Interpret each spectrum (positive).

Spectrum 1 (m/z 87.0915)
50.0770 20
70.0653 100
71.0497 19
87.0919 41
C4H11N2+; most likely C4H10N2 as [M+H]+. No structure assigned. It comes off at 837 s.
Fragment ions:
  m/z 70.0653 C4H8N+
  m/z 87.0919 C4H11N2+ (precursor)
Ranked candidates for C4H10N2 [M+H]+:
  2-methylcyclopropane-1,1-diamine, CC1CC1(N)N: 7%
  but-3-ene-2,2-diamine, C=CC(C)(N)N: 6%
  but-3-ene-1,1-diamine, C=CCC(N)N: 3%
  other: 84%

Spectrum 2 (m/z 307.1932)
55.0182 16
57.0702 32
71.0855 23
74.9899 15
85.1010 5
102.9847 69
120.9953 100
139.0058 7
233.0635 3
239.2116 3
C15H31O4S+; most likely C15H30O4S as [M+H]+. No structure assigned. It comes off at 838 s.
Fragment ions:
  m/z 55.0182 C3H3O+
  m/z 57.0702 C4H9+
  m/z 71.0855 C5H11+
  m/z 74.9899 C2H3OS+
  m/z 85.1010 C6H13+
  m/z 102.9847 C3H3O2S+
  m/z 120.9953 C3H5O3S+
  m/z 139.0058 C3H7O4S+
Ranked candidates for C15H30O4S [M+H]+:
  3-dodecylsulfonylpropanoic acid, CCCCCCCCCCCCS(=O)(=O)CCC(=O)O: 16%
  other: 84%

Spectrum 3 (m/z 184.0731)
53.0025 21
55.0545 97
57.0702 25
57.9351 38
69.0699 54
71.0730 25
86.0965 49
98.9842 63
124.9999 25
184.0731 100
Ion formula C5H15NO4P+; adduct and structure open. May be an in-source fragment. It comes off at 840 s.
Fragment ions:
  m/z 53.0025 C3HO+
  m/z 55.0545 C4H7+
  m/z 57.0702 C4H9+
  m/z 69.0699 C5H9+
  m/z 86.0965 C5H12N+
  m/z 98.9842 H4O4P+
  m/z 124.9999 C2H6O4P+
  m/z 184.0731 C5H15NO4P+ (precursor)

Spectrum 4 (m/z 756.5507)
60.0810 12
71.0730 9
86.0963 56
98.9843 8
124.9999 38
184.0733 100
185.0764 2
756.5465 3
PC 34:3, C42H78NO8P, [M+H]+; phosphatidylcholine by its class-specific fragments. Sum composition; the individual chains are not resolved. It comes off at 841 s.
Fragment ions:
  m/z 60.0810 C3H10N+
  m/z 86.0963 C5H12N+
  m/z 98.9843 H4O4P+
  m/z 124.9999 C2H6O4P+
  m/z 184.0733 C5H15NO4P+
  m/z 756.5465 C42H79NO8P+ (precursor)

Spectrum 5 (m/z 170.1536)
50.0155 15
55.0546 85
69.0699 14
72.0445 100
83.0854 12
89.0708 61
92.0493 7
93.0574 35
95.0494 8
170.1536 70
Ion formula C10H20NO+; adduct and structure open. It comes off at 842 s.
Fragment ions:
  m/z 50.0155 C4H2+•
  m/z 55.0546 C4H7+
  m/z 69.0699 C5H9+
  m/z 72.0445 C3H6NO+
  m/z 83.0854 C6H11+
  m/z 170.1536 C10H20NO+ (precursor)

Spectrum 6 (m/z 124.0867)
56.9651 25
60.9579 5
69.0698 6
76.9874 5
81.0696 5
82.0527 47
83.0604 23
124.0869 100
Ion formula C6H10N3+; adduct and structure open. It comes off at 849 s.
Fragment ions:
  m/z 69.0698 C5H9+
  m/z 83.0604 C4H7N2+
  m/z 124.0869 C6H10N3+ (precursor)

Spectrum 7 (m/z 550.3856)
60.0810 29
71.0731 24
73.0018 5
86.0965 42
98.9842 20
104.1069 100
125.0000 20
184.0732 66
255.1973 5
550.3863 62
LPC 20:1, C28H56NO7P, [M+H]+; lysophosphatidylcholine by its class-specific fragments. It comes off at 854 s.
Fragment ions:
  m/z 60.0810 C3H10N+
  m/z 86.0965 C5H12N+
  m/z 98.9842 H4O4P+
  m/z 104.1069 C5H14NO+
  m/z 125.0000 C2H6O4P+
  m/z 184.0732 C5H15NO4P+
  m/z 550.3863 C28H57NO7P+ (precursor)

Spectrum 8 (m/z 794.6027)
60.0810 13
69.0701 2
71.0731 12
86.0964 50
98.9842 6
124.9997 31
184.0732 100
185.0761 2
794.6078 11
Level 3: PC O-38:5 | C46H84NO7P | [M+H]+. Only the total of carbons and double bonds is known. It comes off at 857 s.
Fragment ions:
  m/z 60.0810 C3H10N+
  m/z 86.0964 C5H12N+
  m/z 98.9842 H4O4P+
  m/z 124.9997 C2H6O4P+
  m/z 184.0732 C5H15NO4P+
  m/z 794.6078 C46H85NO7P+ (precursor)

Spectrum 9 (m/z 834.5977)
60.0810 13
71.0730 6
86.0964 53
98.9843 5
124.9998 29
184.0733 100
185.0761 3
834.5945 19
Fragments are those of a phosphatidylcholine. Mass fits PC 40:6, C48H84NO8P, as [M+H]+. Sum composition; the individual chains are not resolved. It comes off at 858 s.
Fragment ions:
  m/z 60.0810 C3H10N+
  m/z 86.0964 C5H12N+
  m/z 98.9843 H4O4P+
  m/z 124.9998 C2H6O4P+
  m/z 184.0733 C5H15NO4P+
  m/z 834.5945 C48H85NO8P+ (precursor)

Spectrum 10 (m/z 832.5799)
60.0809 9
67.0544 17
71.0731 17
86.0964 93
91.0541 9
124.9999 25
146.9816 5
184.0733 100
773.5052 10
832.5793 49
Ion formula C46H84NNaO8P+; adduct and structure open. Class: Glycerophospholipids. This ion alone may not settle the call. It comes off at 859 s.
Fragment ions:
  m/z 60.0809 C3H10N+
  m/z 67.0544 C5H7+
  m/z 86.0964 C5H12N+
  m/z 91.0541 C7H7+
  m/z 146.9816 C2H5NaO4P+
  m/z 832.5793 C46H84NNaO8P+ (precursor)

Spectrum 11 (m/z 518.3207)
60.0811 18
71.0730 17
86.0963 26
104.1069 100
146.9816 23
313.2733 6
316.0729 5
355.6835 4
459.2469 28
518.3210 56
LPC 16:0, C24H50NO7P, [M+Na]+ (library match). The spectrum gives chain length, not branching or attachment site. Compound class: lysophosphatidylcholine. It comes off at 870 s.
Fragment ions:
  m/z 86.0963 C5H12N+
  m/z 104.1069 C5H14NO+
  m/z 146.9816 C2H5NaO4P+
  m/z 313.2733 C19H37O3+
  m/z 459.2469 C21H41NaO7P+
  m/z 518.3210 C24H50NNaO7P+ (precursor)

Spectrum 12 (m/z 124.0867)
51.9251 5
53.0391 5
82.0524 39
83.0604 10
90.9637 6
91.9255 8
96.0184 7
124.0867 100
Ion formula C6H10N3+; adduct and structure open. It comes off at 873 s.
Fragment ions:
  m/z 53.0391 C4H5+
  m/z 83.0604 C4H7N2+
  m/z 124.0867 C6H10N3+ (precursor)

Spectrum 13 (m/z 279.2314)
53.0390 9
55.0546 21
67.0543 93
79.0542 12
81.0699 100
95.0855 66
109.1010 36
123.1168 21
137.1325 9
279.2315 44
Ion formula C18H31O2+; adduct and structure open. Class: Fatty Acyls. It comes off at 873 s.
Fragment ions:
  m/z 53.0390 C4H5+
  m/z 55.0546 C4H7+
  m/z 67.0543 C5H7+
  m/z 79.0542 C6H7+
  m/z 81.0699 C6H9+
  m/z 95.0855 C7H11+
  m/z 109.1010 C8H13+
  m/z 123.1168 C9H15+
  m/z 137.1325 C10H17+
  m/z 279.2315 C18H31O2+ (precursor)

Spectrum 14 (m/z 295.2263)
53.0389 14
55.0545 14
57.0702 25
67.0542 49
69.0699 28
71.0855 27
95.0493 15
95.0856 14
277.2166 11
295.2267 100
Ion formula C18H31O3+; adduct and structure open. It comes off at 877 s.
Fragment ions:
  m/z 53.0389 C4H5+
  m/z 55.0545 C4H7+
  m/z 57.0702 C4H9+
  m/z 67.0542 C5H7+
  m/z 69.0699 C5H9+
  m/z 71.0855 C5H11+
  m/z 95.0493 C6H7O+
  m/z 95.0856 C7H11+
  m/z 277.2166 C18H29O2+
  m/z 295.2267 C18H31O3+ (precursor)

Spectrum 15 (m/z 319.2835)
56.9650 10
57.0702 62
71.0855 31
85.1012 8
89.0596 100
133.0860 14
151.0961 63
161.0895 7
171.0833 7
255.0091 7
Triethylene Glycol Monododecyl Ether, C18H38O4, [M+H]+, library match (level 2). SMILES C(CCCCCC)CCCCCOCCOCCOCCO Chain isomers are possible. It comes off at 880 s.
Fragment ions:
  m/z 57.0702 C4H9+
  m/z 71.0855 C5H11+
  m/z 85.1012 C6H13+
  m/z 151.0961 C6H15O4+

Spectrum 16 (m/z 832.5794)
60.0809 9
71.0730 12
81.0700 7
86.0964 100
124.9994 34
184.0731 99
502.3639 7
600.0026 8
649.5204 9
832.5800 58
[M+H]+ of PC 40:7, C48H82NO8P. It comes off at 882 s.
Fragment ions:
  m/z 60.0809 C3H10N+
  m/z 81.0700 C6H9+
  m/z 86.0964 C5H12N+
  m/z 124.9994 C2H6O4P+
  m/z 184.0731 C5H15NO4P+
  m/z 502.3639 C27H53NO5P+
  m/z 649.5204 C43H69O4+
  m/z 832.5800 C48H83NO8P+ (precursor)

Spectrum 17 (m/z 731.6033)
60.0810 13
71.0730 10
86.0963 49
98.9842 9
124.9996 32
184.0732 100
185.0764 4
Level 3: SM 36:1;O2 | C41H83N2O6P | [M+H]+. Only the total of carbons and double bonds is known. It comes off at 883 s.
Fragment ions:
  m/z 60.0810 C3H10N+
  m/z 86.0963 C5H12N+
  m/z 98.9842 H4O4P+
  m/z 124.9996 C2H6O4P+
  m/z 184.0732 C5H15NO4P+

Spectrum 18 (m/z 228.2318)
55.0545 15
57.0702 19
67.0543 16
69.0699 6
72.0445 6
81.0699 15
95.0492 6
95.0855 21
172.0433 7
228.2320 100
C14H30NO+; most likely C14H29NO as [M+H]+. No structure assigned. It comes off at 884 s.
Fragment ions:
  m/z 55.0545 C4H7+
  m/z 57.0702 C4H9+
  m/z 67.0543 C5H7+
  m/z 69.0699 C5H9+
  m/z 72.0445 C3H6NO+
  m/z 81.0699 C6H9+
  m/z 95.0855 C7H11+
  m/z 228.2320 C14H30NO+ (precursor)
Ranked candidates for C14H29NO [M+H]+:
  14-aminotetradecan-2-one, CC(=O)CCCCCCCCCCCCN: 6%
  Tetradecanamide, CCCCCCCCCCCCCC(N)=O: 4%
  other: 90%

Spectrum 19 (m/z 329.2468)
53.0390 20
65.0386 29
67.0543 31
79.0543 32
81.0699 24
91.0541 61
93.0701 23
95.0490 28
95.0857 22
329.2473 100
C22H32O2, [M+H]+: FA 22:6 or an isomer (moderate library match). Double-bond position and branching are not determined. Compound class: fatty acid. It comes off at 885 s.
Fragment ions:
  m/z 67.0543 C5H7+
  m/z 79.0543 C6H7+
  m/z 81.0699 C6H9+
  m/z 91.0541 C7H7+
  m/z 93.0701 C7H9+
  m/z 95.0490 C6H7O+
  m/z 95.0857 C7H11+
  m/z 329.2473 C22H33O2+ (precursor)

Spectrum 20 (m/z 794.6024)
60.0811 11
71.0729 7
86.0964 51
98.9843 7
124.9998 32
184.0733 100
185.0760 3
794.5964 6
Lipid: PC O-38:5 (C46H84NO7P, [M+H]+). It comes off at 890 s.
Fragment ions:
  m/z 60.0811 C3H10N+
  m/z 86.0964 C5H12N+
  m/z 98.9843 H4O4P+
  m/z 124.9998 C2H6O4P+
  m/z 184.0733 C5H15NO4P+
  m/z 794.5964 C46H85NO7P+ (precursor)

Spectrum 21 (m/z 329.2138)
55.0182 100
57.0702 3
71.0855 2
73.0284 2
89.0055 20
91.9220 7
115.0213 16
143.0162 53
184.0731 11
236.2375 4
Ion formula C18H33O3S+; adduct and structure open. This ion alone may not settle the call. It comes off at 893 s.
Fragment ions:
  m/z 55.0182 C3H3O+
  m/z 89.0055 C3H5OS+
  m/z 115.0213 C5H7OS+
  m/z 143.0162 C6H7O2S+

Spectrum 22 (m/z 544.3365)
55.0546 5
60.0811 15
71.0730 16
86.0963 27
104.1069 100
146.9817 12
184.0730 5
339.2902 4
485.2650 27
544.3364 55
Tentative: LPC 18:1 (C26H52NO7P, [M+Na]+). (lysophosphatidylcholine). It comes off at 900 s.
Fragment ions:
  m/z 86.0963 C5H12N+
  m/z 104.1069 C5H14NO+
  m/z 146.9817 C2H5NaO4P+
  m/z 339.2902 C21H39O3+
  m/z 485.2650 C23H43NaO7P+
  m/z 544.3364 C26H52NNaO7P+ (precursor)

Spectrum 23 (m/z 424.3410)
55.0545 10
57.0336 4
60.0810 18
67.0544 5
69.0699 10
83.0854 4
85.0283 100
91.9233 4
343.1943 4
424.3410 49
Ion formula C25H46NO4+; adduct and structure open. Class: Fatty Acyls. It comes off at 901 s.
Fragment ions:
  m/z 55.0545 C4H7+
  m/z 60.0810 C3H10N+
  m/z 67.0544 C5H7+
  m/z 69.0699 C5H9+
  m/z 83.0854 C6H11+
  m/z 85.0283 C4H5O2+
  m/z 424.3410 C25H46NO4+ (precursor)

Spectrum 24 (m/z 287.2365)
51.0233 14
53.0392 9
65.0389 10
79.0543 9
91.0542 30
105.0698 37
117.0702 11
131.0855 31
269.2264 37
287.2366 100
Ion formula C20H31O+; adduct and structure open. It comes off at 901 s.
Fragment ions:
  m/z 51.0233 C4H3+
  m/z 53.0392 C4H5+
  m/z 65.0389 C5H5+
  m/z 79.0543 C6H7+
  m/z 91.0542 C7H7+
  m/z 105.0698 C8H9+
  m/z 117.0702 C9H9+
  m/z 131.0855 C10H11+
  m/z 269.2264 C20H29+
  m/z 287.2366 C20H31O+ (precursor)

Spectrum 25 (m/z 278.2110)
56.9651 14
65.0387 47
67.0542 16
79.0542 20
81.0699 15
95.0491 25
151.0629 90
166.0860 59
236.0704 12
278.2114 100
2-Ethylhexyl 4-(dimethylamino)benzoate, CCCCC(CC)COC(=O)c1ccc(N(C)C)cc1; C17H27NO2, [M+H]+. No standard was run. Class: Benzene and substituted derivatives. It comes off at 902 s.
Fragment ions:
  m/z 65.0387 C5H5+
  m/z 67.0542 C5H7+
  m/z 79.0542 C6H7+
  m/z 81.0699 C6H9+
  m/z 95.0491 C6H7O+
  m/z 151.0629 C8H9NO2+•
  m/z 166.0860 C9H12NO2+ from *OC(=O)c1ccc(N(C)C)cc1
  m/z 278.2114 C17H28NO2+ (precursor)
Ranked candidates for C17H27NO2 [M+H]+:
  2-Ethylhexyl 4-(dimethylamino)benzoate, CCCCC(CC)COC(=O)c1ccc(N(C)C)cc1: 90%
  other: 10%

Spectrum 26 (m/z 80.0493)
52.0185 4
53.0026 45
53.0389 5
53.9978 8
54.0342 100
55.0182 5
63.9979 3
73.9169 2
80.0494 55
Ion formula C5H6N+; adduct and structure open. It comes off at 903 s.
Fragment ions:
  m/z 53.0389 C4H5+
  m/z 54.0342 C3H4N+
  m/z 80.0494 C5H6N+ (precursor)

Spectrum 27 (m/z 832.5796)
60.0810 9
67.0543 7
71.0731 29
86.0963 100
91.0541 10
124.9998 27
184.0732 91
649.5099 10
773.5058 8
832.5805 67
Ion formula C46H84NNaO8P+; adduct and structure open. Class: Glycerophospholipids. This ion alone may not settle the call. It comes off at 906 s.
Fragment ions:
  m/z 60.0810 C3H10N+
  m/z 67.0543 C5H7+
  m/z 86.0963 C5H12N+
  m/z 91.0541 C7H7+
  m/z 773.5058 C43H75NaO8P+
  m/z 832.5805 C46H84NNaO8P+ (precursor)

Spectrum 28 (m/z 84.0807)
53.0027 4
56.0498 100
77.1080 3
C5H10N+; most likely C5H9N as [M+H]+. No structure assigned. It comes off at 907 s.
Fragment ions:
  m/z 56.0498 C3H6N+
Ranked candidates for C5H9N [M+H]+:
  2-Methylbutyronitrile, CCC(C)C#N: 15%
  1-methyl-1-azaspiro[2.2]pentane, CN1CC12CC2: 3%
  other: 82%

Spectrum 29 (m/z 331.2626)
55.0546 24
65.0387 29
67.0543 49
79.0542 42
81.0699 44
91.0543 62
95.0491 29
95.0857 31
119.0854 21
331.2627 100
Ion formula C22H35O2+; adduct and structure open. It comes off at 910 s.
Fragment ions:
  m/z 55.0546 C4H7+
  m/z 65.0387 C5H5+
  m/z 67.0543 C5H7+
  m/z 79.0542 C6H7+
  m/z 81.0699 C6H9+
  m/z 91.0543 C7H7+
  m/z 95.0491 C6H7O+
  m/z 95.0857 C7H11+
  m/z 119.0854 C9H11+
  m/z 331.2627 C22H35O2+ (precursor)

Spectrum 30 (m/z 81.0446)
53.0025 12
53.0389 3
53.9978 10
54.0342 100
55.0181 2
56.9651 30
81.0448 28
Ion formula C4H5N2+; adduct and structure open. May be an in-source fragment. It comes off at 911 s.
Fragment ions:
  m/z 54.0342 C3H4N+
  m/z 81.0448 C4H5N2+ (precursor)

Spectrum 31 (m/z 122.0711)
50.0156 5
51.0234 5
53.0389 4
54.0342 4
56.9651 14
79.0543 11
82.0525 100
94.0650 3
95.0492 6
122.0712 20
Ion formula C6H8N3+; adduct and structure open. It comes off at 914 s.
Fragment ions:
  m/z 51.0234 C4H3+
  m/z 53.0389 C4H5+
  m/z 122.0712 C6H8N3+ (precursor)

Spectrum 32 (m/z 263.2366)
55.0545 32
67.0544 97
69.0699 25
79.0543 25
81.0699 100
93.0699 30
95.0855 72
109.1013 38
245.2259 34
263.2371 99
Ion formula C18H31O+; adduct and structure open. Class: Fatty Acyls. It comes off at 918 s.
Fragment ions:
  m/z 55.0545 C4H7+
  m/z 67.0544 C5H7+
  m/z 69.0699 C5H9+
  m/z 79.0543 C6H7+
  m/z 81.0699 C6H9+
  m/z 93.0699 C7H9+
  m/z 95.0855 C7H11+
  m/z 109.1013 C8H13+
  m/z 245.2259 C18H29+
  m/z 263.2371 C18H31O+ (precursor)

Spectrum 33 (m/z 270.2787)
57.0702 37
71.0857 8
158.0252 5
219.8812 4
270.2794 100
Ion formula C17H36NO+; adduct and structure open. It comes off at 919 s.
Fragment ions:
  m/z 57.0702 C4H9+
  m/z 71.0857 C5H11+
  m/z 270.2794 C17H36NO+ (precursor)

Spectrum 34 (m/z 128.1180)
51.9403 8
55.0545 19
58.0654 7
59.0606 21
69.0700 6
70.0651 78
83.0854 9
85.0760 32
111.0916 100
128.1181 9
C6H14N3+; most likely C6H13N3 as [M+H]+. No structure assigned. It comes off at 919 s.
Fragment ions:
  m/z 55.0545 C4H7+
  m/z 58.0654 C3H8N+
  m/z 59.0606 C2H7N2+
  m/z 69.0700 C5H9+
  m/z 70.0651 C4H8N+
  m/z 85.0760 C4H9N2+
  m/z 111.0916 C6H11N2+
  m/z 128.1181 C6H14N3+ (precursor)
Ranked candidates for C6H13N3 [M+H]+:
  2-(2-methyl-4,5-dihydroimidazol-1-yl)ethanamine, CC1=NCCN1CCN: 23%
  (2-methyl-1,4,5,6-tetrahydropyrimidin-6-yl)methanamine, CC1=NCCC(CN)N1: 6%
  2,6-dimethyl-1,4,5,6-tetrahydropyrimidin-4-amine, CC1=NC(N)CC(C)N1: 4%
  other: 67%

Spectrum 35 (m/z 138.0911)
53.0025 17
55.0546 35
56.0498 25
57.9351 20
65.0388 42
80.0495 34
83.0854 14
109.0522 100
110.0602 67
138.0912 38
C8H12NO+; most likely C8H11NO as [M+H]+. No structure assigned. Class: Phenol ethers. It comes off at 920 s.
Fragment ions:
  m/z 53.0025 C3HO+
  m/z 55.0546 C4H7+
  m/z 56.0498 C3H6N+
  m/z 65.0388 C5H5+
  m/z 80.0495 C5H6N+
  m/z 83.0854 C6H11+
  m/z 109.0522 C6H7NO+•
  m/z 110.0602 C6H8NO+
  m/z 138.0912 C8H12NO+ (precursor)
Ranked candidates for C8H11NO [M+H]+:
  o-phenetidine, CCOc1ccccc1N: 49%
  p-phenetidine, CCOc1ccc(N)cc1: 11%
  other: 40%

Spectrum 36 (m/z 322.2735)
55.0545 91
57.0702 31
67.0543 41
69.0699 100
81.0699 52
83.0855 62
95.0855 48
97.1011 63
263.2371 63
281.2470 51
Ion formula C20H36NO2+; adduct and structure open. It comes off at 920 s.
Fragment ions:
  m/z 55.0545 C4H7+
  m/z 57.0702 C4H9+
  m/z 67.0543 C5H7+
  m/z 69.0699 C5H9+
  m/z 81.0699 C6H9+
  m/z 83.0855 C6H11+
  m/z 95.0855 C7H11+
  m/z 97.1011 C7H13+
  m/z 263.2371 C18H31O+
  m/z 281.2470 C18H33O2+

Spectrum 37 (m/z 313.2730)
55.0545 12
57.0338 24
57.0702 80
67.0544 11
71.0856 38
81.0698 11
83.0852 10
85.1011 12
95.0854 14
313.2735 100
Ion formula C19H37O3+; adduct and structure open. Class: Glycerolipids. It comes off at 922 s.
Fragment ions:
  m/z 55.0545 C4H7+
  m/z 57.0338 C3H5O+
  m/z 57.0702 C4H9+
  m/z 67.0544 C5H7+
  m/z 71.0856 C5H11+
  m/z 81.0698 C6H9+
  m/z 83.0852 C6H11+
  m/z 85.1011 C6H13+
  m/z 95.0854 C7H11+
  m/z 313.2735 C19H37O3+ (precursor)

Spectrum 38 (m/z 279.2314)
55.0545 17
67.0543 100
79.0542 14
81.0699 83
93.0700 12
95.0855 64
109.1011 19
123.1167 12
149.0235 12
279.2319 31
Ion formula C18H31O2+; adduct and structure open. Class: Fatty Acyls. It comes off at 922 s.
Fragment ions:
  m/z 55.0545 C4H7+
  m/z 67.0543 C5H7+
  m/z 79.0542 C6H7+
  m/z 81.0699 C6H9+
  m/z 93.0700 C7H9+
  m/z 95.0855 C7H11+
  m/z 109.1011 C8H13+
  m/z 123.1167 C9H15+
  m/z 279.2319 C18H31O2+ (precursor)

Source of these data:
Organism or sample type: Homo sapiens
Instrument: Q Exactive
Clinical group: first episode psychosis
Material: plasma
Data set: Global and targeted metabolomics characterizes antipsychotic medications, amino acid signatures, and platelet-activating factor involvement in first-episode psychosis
